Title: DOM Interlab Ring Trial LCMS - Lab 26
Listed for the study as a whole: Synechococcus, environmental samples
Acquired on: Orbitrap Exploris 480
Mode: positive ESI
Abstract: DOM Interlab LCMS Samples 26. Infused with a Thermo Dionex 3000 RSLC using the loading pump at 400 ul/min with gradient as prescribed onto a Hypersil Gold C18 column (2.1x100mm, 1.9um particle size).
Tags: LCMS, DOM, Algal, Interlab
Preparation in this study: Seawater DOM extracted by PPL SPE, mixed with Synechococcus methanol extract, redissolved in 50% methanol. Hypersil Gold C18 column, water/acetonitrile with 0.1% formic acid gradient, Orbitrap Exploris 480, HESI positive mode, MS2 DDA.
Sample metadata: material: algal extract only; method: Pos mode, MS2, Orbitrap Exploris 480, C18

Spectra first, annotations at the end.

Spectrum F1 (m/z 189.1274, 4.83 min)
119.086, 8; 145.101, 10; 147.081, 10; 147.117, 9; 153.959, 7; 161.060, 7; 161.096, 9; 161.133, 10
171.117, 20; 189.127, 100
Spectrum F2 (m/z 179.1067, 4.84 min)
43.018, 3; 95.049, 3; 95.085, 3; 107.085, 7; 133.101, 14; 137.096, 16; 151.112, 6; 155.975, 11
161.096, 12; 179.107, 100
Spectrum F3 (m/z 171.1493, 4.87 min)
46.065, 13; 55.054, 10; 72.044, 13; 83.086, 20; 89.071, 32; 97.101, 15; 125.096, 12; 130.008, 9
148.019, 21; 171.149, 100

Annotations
F1 (189.1274): Ion C13H17O+, likely [M+H]+ of C13H16O; structure open. Estimated probability 0.93.
Fragment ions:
119.086 C9H11+ (loss of C4H6O)
145.101 C11H13+ (loss of C2H4O)
147.081 C10H11O+ (loss of C3H6)
147.117 C11H15+ (loss of C2H2O)
161.096 C11H13O+ (loss of C2H4)
161.133 C12H17+ (loss of CO)
171.117 C13H15+ (loss of H2O)
189.127 C13H17O+ (precursor)
Structure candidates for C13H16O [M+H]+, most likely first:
34% 2,6-dimethyltricyclo[6.3.0.03,6]undeca-1,9-dien-4-one, CC1=C2CC=CC2CC2(C)CC(=O)C12
21% 7,7-dimethyltricyclo[6.2.1.01,6]undeca-3,5-dien-2-one, CC1(C)C2=CC=CC(=O)C23CCC1C3
6% 4-(5,5-dimethylcyclohepta-1,3,6-trien-1-yl)but-3-en-2-one, CC(=O)C=CC1=CC=CC(C)(C)C=C1
39% none of these
F2 (179.1067): Ion formula C11H15O2+; adduct and structure open. Estimated probability 1.00.
Fragment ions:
43.018 C2H3O+ (loss of C9H12O)
95.049 C6H7O+ (loss of C5H8O)
95.085 C7H11+ (loss of C4H4O2)
107.085 C8H11+ (loss of C3H4O2)
133.101 C10H13+ (loss of CH2O2)
137.096 C9H13O+ (loss of C2H2O)
151.112 C10H15O+ (loss of CO)
161.096 C11H13O+ (loss of H2O)
179.107 C11H15O2+ (precursor)
F3 (171.1493): Ion C9H19N2O+, likely [M+H]+ of C9H18N2O; structure open.
Fragment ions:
46.065 C2H8N+ (loss of C7H11NO)
55.054 C4H7+ (loss of C5H12N2O)
72.044 C3H6NO+ (loss of C6H13N)
83.086 C6H11+ (loss of C3H8N2O)
89.071 C3H9N2O+ (loss of C6H10)
97.101 C7H13+ (loss of C2H6N2O)
125.096 C8H13O+ (loss of CH6N2)
171.149 C9H19N2O+ (precursor)
Structure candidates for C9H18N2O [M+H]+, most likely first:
27% 3-Cyclohexyl-1,1-dimethylurea, CN(C)C(=O)NC1CCCCC1
73% none of these
